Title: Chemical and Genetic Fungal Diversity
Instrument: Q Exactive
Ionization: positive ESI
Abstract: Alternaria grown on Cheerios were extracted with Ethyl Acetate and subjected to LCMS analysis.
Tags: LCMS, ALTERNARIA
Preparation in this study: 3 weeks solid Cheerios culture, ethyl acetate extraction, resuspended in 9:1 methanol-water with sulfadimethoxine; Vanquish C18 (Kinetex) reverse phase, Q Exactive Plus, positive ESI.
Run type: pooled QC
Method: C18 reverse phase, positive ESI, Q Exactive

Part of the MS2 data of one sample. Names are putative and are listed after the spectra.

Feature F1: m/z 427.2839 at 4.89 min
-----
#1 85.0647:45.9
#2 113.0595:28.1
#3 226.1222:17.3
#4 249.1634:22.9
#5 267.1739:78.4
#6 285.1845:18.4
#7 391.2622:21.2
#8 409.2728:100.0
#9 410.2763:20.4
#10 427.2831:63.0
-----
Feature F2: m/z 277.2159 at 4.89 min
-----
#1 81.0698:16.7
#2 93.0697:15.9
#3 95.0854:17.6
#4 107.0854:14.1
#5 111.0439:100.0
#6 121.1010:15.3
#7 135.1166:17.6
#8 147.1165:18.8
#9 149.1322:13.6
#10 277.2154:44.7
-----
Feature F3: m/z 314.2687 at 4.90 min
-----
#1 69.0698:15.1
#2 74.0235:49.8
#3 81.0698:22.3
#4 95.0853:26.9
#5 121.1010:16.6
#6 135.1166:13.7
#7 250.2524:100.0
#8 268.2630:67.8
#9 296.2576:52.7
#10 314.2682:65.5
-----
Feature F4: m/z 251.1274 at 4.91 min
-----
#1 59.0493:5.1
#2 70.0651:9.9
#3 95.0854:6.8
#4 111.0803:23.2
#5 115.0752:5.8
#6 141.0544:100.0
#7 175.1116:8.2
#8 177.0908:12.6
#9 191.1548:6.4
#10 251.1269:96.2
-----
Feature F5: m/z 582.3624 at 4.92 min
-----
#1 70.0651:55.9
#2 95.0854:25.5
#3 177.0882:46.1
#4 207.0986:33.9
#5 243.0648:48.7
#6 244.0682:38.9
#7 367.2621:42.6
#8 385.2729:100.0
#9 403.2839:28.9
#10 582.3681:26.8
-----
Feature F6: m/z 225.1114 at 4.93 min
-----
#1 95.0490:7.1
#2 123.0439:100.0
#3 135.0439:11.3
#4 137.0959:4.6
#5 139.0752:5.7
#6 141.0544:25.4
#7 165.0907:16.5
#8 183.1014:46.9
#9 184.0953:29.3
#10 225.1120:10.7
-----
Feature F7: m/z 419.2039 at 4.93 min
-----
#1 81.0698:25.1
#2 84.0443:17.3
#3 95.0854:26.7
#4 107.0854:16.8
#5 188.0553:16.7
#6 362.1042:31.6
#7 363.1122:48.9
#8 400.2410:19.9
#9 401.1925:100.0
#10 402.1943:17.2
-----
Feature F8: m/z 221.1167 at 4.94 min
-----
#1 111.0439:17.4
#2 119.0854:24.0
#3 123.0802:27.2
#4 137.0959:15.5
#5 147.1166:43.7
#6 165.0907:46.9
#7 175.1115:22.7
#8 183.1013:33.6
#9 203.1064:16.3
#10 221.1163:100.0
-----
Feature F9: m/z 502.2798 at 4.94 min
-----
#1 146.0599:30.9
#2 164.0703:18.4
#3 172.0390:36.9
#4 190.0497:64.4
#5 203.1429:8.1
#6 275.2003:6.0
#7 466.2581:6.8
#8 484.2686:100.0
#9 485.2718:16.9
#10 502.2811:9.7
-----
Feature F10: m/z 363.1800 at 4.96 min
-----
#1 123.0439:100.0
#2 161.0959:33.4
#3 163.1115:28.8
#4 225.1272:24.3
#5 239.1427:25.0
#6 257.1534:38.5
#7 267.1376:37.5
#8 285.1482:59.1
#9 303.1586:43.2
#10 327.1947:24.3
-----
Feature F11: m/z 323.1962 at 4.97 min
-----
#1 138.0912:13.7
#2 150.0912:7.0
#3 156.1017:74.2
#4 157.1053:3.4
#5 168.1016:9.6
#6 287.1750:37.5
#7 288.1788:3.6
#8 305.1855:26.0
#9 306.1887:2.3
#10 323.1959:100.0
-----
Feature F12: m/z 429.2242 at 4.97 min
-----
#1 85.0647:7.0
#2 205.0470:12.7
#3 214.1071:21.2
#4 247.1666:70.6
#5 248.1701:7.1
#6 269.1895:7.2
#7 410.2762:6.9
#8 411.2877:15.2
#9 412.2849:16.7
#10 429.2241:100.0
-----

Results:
F1 (427.2839): The ion is C27H39O4+. Likely class: Steroids and steroid derivatives. (p = 0.99).
Assigned peaks: m/z 85.0647 C5H9O+ | m/z 113.0595 C6H9O2+ | m/z 249.1634 C19H21+ | m/z 267.1739 C19H23O+ | m/z 285.1845 C19H25O2+ | m/z 391.2622 C27H35O2+ | m/z 409.2728 C27H37O3+ | m/z 427.2831 precursor
F2 (277.2159): The ion is C18H29O2+. May be an in-source fragment. (p = 1.00).
Assigned peaks: m/z 81.0698 C6H9+ | m/z 93.0697 C7H9+ | m/z 95.0854 C7H11+ | m/z 107.0854 C8H11+ | m/z 111.0439 C6H7O2+ | m/z 121.1010 C9H13+ | m/z 135.1166 C10H15+ | m/z 147.1165 C11H15+ | m/z 149.1322 C11H17+ | m/z 277.2154 precursor
F3 (314.2687): The ion is C18H36NO3+. (p = 1.00).
Assigned peaks: m/z 69.0698 C5H9+ | m/z 74.0235 C2H4NO2+ | m/z 81.0698 C6H9+ | m/z 95.0853 C7H11+ | m/z 121.1010 C9H13+ | m/z 135.1166 C10H15+ | m/z 250.2524 C17H32N+ | m/z 268.2630 C17H34NO+ | m/z 296.2576 C18H34NO2+ | m/z 314.2682 precursor
F4 (251.1274): Ion C14H19O4+, likely [M+H]+ of C14H18O4; structure open. (p = 0.89).
Assigned peaks: m/z 59.0493 C3H7O+ | m/z 95.0854 C7H11+ | m/z 111.0803 C7H11O+ | m/z 115.0752 C6H11O2+ | m/z 141.0544 C7H9O3+ | m/z 175.1116 C12H15O+ | m/z 177.0908 C11H13O2+ | m/z 251.1269 precursor
F5 (582.3624): The ion is C31H52NO9+.
Assigned peaks: m/z 95.0854 C7H11+ | m/z 243.0648 C14H11O4+ | m/z 385.2729 C25H37O3+ | m/z 403.2839 C25H39O4+ | m/z 582.3681 precursor
F6 (225.1114): Ion C12H17O4+, likely [M+H]+ of C12H16O4; structure open.
Assigned peaks: m/z 95.0490 C6H7O+ | m/z 123.0439 C7H7O2+ | m/z 135.0439 C8H7O2+ | m/z 137.0959 C9H13O+ | m/z 139.0752 C8H11O2+ | m/z 141.0544 C7H9O3+ | m/z 165.0907 C10H13O2+ | m/z 183.1014 C10H15O3+ | m/z 225.1120 precursor
F7 (419.2039): Ion C21H32NaO7+, likely [M+Na]+ of C21H32O7; structure open. (p = 0.94).
Assigned peaks: m/z 81.0698 C6H9+ | m/z 95.0854 C7H11+ | m/z 107.0854 C8H11+ | m/z 401.1925 C21H30NaO6+
F8 (221.1167): The ion is C13H17O3+.
Assigned peaks: m/z 111.0439 C6H7O2+ | m/z 119.0854 C9H11+ | m/z 123.0802 C8H11O+ | m/z 137.0959 C9H13O+ | m/z 147.1166 C11H15+ | m/z 165.0907 C10H13O2+ | m/z 175.1115 C12H15O+ | m/z 183.1013 C10H15O3+ | m/z 203.1064 C13H15O2+ | m/z 221.1163 precursor
F9 (502.2798): The ion is C28H40NO7+.
Assigned peaks: m/z 146.0599 C9H8NO+ | m/z 164.0703 C9H10NO2+ | m/z 172.0390 C10H6NO2+ | m/z 190.0497 C10H8NO3+ | m/z 203.1429 C14H19O+ | m/z 275.2003 C18H27O2+ | m/z 466.2581 C28H36NO5+ | m/z 484.2686 C28H38NO6+ | m/z 502.2811 precursor
F10 (363.1800): Ion C20H27O6+, likely [M+H]+ of C20H26O6; structure open. (p = 0.95).
Assigned peaks: m/z 123.0439 C7H7O2+ | m/z 161.0959 C11H13O+ | m/z 163.1115 C11H15O+ | m/z 225.1272 C16H17O+ | m/z 239.1427 C17H19O+ | m/z 257.1534 C17H21O2+ | m/z 267.1376 C18H19O2+ | m/z 285.1482 C18H21O3+ | m/z 303.1586 C18H23O4+
F11 (323.1962): Tentative composition C17H27N2O4+. (p = 0.82).
Assigned peaks: m/z 138.0912 C8H12NO+ | m/z 150.0912 C9H12NO+ | m/z 156.1017 C8H14NO2+ | m/z 168.1016 C9H14NO2+ | m/z 287.1750 C17H23N2O2+ | m/z 305.1855 C17H25N2O3+ | m/z 323.1959 precursor
F12 (429.2242): Ion C23H34NaO6+, likely [M+Na]+ of C23H34O6; structure open. (p = 0.92).
Assigned peaks: m/z 85.0647 C5H9O+ | m/z 205.0470 C9H10NaO4+ | m/z 247.1666 C14H24NaO2+ | m/z 269.1895 C19H25O+ | m/z 429.2241 precursor
